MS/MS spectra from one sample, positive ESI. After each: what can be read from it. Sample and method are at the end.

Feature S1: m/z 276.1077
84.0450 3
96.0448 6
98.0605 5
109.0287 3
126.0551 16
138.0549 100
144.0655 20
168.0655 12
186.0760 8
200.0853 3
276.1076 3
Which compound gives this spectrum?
The ion is C11H18NO7+. Observed at 88 s.

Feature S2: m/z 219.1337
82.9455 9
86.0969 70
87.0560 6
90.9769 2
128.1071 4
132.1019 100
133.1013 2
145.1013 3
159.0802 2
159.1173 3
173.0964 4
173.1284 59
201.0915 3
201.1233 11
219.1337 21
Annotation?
The precursor loses C3H5NO2 (a serine residue) to 132.1019. Marker ions: 86.0969 leucine/isoleucine immonium. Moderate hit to Serylleucine, CC(C)CC(NC(=O)C(N)CO)C(=O)O; C9H18N2O4 as [M+H]+. The formula is firmer than the structure. Observed at 103 s.

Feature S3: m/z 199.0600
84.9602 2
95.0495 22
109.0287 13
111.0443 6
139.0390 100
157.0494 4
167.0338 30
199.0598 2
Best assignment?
Ion C9H11O5+, likely [M+H]+ of C9H10O5; structure open. Observed at 103 s.

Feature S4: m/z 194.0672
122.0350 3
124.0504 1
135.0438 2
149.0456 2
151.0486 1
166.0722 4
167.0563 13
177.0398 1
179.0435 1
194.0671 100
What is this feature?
Ion C7H8N5O2+, likely [M+H]+ of C7H7N5O2; structure open. Observed at 105 s.
Ranked candidates for C7H7N5O2 [M+H]+: 43% 6-(hydroxymethyl)-2-imino-1H-pteridin-4-ol, N=c1nc(O)c2nc(CO)cnc2[nH]1; 8% 2-amino-3-methyl-5H-pteridine-4,6-dione, Cn1c(N)nc2ncc(=O)[nH]c2c1=O; 5% 2-amino-7-methyl-3,5-dihydropteridine-4,6-dione, Cc1nc2[nH]c(=N)nc(O)c2[nH]c1=O; 3% 2-amino-3-methyl-8H-pteridine-4,7-dione, Cn1c(N)nc2[nH]c(=O)cnc2c1=O; 41% not listed

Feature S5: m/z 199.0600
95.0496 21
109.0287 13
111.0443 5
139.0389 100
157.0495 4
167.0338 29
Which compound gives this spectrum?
Ion C9H11O5+, likely [M+H]+ of C9H10O5; structure open. Observed at 109 s.

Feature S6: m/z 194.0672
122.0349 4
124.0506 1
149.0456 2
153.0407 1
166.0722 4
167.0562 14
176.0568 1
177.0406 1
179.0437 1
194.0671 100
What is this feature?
Ion C7H8N5O2+, likely [M+H]+ of C7H7N5O2; structure open. Class: Pteridines and derivatives. Observed at 110 s.
Ranked candidates for C7H7N5O2 [M+H]+: 43% 6-(hydroxymethyl)-2-imino-1H-pteridin-4-ol, N=c1nc(O)c2nc(CO)cnc2[nH]1; 8% 2-amino-3-methyl-5H-pteridine-4,6-dione, Cn1c(N)nc2ncc(=O)[nH]c2c1=O; 5% 2-amino-7-methyl-3,5-dihydropteridine-4,6-dione, Cc1nc2[nH]c(=N)nc(O)c2[nH]c1=O; 3% 2-amino-3-methyl-8H-pteridine-4,7-dione, Cn1c(N)nc2[nH]c(=O)cnc2c1=O; 41% not listed

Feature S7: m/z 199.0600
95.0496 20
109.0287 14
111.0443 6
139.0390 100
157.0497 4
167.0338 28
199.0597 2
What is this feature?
Ion C9H11O5+, likely [M+H]+ of C9H10O5; structure open. Observed at 114 s.

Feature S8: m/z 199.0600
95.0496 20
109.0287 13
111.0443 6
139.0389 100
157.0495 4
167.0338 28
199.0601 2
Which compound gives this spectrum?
Peaks explained: 167.0338 C8H7O4+, 139.0389 C7H7O3+, 95.0496 C6H7O+. Ion C9H11O5+, likely [M+H]+ of C9H10O5; structure open. Observed at 120 s.

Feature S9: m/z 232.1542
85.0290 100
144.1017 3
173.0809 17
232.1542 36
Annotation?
The ion is C11H22NO4+. Observed at 120 s.

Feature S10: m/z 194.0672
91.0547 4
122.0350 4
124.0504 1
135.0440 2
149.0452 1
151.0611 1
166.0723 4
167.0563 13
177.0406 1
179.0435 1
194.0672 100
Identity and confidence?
Ion C7H8N5O2+, likely [M+H]+ of C7H7N5O2; structure open. Class: Pteridines and derivatives. Observed at 121 s.
Ranked candidates for C7H7N5O2 [M+H]+: 43% 6-(hydroxymethyl)-2-imino-1H-pteridin-4-ol, N=c1nc(O)c2nc(CO)cnc2[nH]1; 8% 2-amino-3-methyl-5H-pteridine-4,6-dione, Cn1c(N)nc2ncc(=O)[nH]c2c1=O; 5% 2-amino-7-methyl-3,5-dihydropteridine-4,6-dione, Cc1nc2[nH]c(=N)nc(O)c2[nH]c1=O; 3% 2-amino-3-methyl-8H-pteridine-4,7-dione, Cn1c(N)nc2[nH]c(=O)cnc2c1=O; 41% not listed

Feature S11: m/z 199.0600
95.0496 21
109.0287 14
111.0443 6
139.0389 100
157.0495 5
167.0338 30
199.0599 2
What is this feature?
Ion C9H11O5+, likely [M+H]+ of C9H10O5; structure open. Observed at 125 s.

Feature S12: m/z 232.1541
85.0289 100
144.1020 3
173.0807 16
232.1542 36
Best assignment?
The ion is C11H22NO4+. Observed at 126 s.

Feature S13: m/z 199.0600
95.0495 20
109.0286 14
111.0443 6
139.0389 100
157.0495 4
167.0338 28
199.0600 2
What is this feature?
Ion C9H11O5+, likely [M+H]+ of C9H10O5; structure open. Observed at 131 s.

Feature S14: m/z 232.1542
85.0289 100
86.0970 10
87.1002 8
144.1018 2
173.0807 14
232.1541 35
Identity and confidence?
Level 3: CAR 4:0 | C11H21NO4 | [M+H]+. Observed at 131 s.

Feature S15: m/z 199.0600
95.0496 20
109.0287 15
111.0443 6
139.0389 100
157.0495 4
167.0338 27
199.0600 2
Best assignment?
Ion C9H11O5+, likely [M+H]+ of C9H10O5; structure open. Observed at 136 s.

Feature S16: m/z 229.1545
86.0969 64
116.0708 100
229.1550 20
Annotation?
Ion C11H21N2O3+, likely [M+H]+ of C11H20N2O3; structure open. Observed at 139 s.
Ranked candidates for C11H20N2O3 [M+H]+: 29% H-Ile-Pro-OH, CCC(C)C(N)C(=O)N1CCCC1C(=O)O; 17% Leucylproline, CC(C)CC(N)C(=O)N1CCCC1C(=O)O; 54% not listed

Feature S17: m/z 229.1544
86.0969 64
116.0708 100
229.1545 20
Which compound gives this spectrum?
Ion C11H21N2O3+, likely [M+H]+ of C11H20N2O3; structure open. Observed at 144 s.
Ranked candidates for C11H20N2O3 [M+H]+: 29% H-Ile-Pro-OH, CCC(C)C(N)C(=O)N1CCCC1C(=O)O; 17% Leucylproline, CC(C)CC(N)C(=O)N1CCCC1C(=O)O; 54% not listed

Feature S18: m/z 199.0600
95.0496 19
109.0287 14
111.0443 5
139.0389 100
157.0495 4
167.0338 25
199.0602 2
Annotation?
Peaks explained: 167.0338 C8H7O4+, 139.0389 C7H7O3+, 95.0496 C6H7O+. Ion C9H11O5+, likely [M+H]+ of C9H10O5; structure open. Observed at 147 s.

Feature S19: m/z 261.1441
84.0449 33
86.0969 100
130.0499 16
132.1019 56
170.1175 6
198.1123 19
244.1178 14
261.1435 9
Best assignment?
[M+H]+, C11H20N2O5, CC(C)CC(NC(=O)CCC(N)C(=O)O)C(=O)O, gamma-Glutamylleucine [level 2] Regioisomers cannot be ruled out by MS2. Observed at 148 s.

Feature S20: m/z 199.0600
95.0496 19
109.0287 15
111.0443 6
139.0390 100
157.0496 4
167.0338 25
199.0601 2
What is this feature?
Ion C9H11O5+, likely [M+H]+ of C9H10O5; structure open. Observed at 152 s.

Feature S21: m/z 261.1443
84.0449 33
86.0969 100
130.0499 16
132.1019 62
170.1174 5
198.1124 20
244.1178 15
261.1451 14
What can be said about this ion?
Main product ions: 132.1019 C6H14NO2+, 86.0969 C5H12N+. C11H20N2O5, seen as [M+H]+. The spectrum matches gamma-Glutamylleucine, CC(C)CC(NC(=O)CCC(N)C(=O)O)C(=O)O (MSI level 2). Isomers are not excluded. Observed at 154 s.

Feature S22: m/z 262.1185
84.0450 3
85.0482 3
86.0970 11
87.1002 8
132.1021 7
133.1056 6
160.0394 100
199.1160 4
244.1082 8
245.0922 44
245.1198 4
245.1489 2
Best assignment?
Main product ions: 245.0922 C13H13N2O3+, 160.0394 C9H6NO2+, 86.0970 C5H12N+. Ion C13H16N3O3+, likely [M+H]+ of C13H15N3O3; structure open. Observed at 157 s.

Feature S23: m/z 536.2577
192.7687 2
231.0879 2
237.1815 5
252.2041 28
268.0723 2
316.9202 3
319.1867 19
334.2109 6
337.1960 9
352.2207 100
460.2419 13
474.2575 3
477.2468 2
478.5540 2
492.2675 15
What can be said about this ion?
No confident match or formula. Observed at 158 s.

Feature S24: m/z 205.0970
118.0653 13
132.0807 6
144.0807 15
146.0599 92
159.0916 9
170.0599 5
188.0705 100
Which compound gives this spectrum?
C11H12N2O2, seen as [M+H]+. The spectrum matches Tryptophan, NC(Cc1c[nH]c2ccccc12)C(=O)O (MSI level 2). Ambiguous: O=C(O)CNCc1c[nH]c2ccccc12 fits too. Observed at 159 s.

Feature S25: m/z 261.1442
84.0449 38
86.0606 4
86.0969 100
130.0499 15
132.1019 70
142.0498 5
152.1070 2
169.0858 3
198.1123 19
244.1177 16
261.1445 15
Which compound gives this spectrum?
Peaks explained: 244.1177 C11H18NO5+, 198.1123 C10H16NO3+, 132.1019 C6H14NO2+, 130.0499 C5H8NO3+, 86.0969 C5H12N+, 84.0449 C4H6NO+. [M+H]+, C11H20N2O5, CC(C)CC(NC(=O)CCC(N)C(=O)O)C(=O)O, gamma-Glutamylleucine [level 2] Regioisomers cannot be ruled out by MS2. Observed at 159 s.

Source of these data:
Source given for the study: environmental samples
Instrument: Q Exactive
Preparation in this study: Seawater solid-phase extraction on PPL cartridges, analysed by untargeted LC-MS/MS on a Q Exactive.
Material: coastal sea water DOM
Extract: PPL solid-phase extraction
Study: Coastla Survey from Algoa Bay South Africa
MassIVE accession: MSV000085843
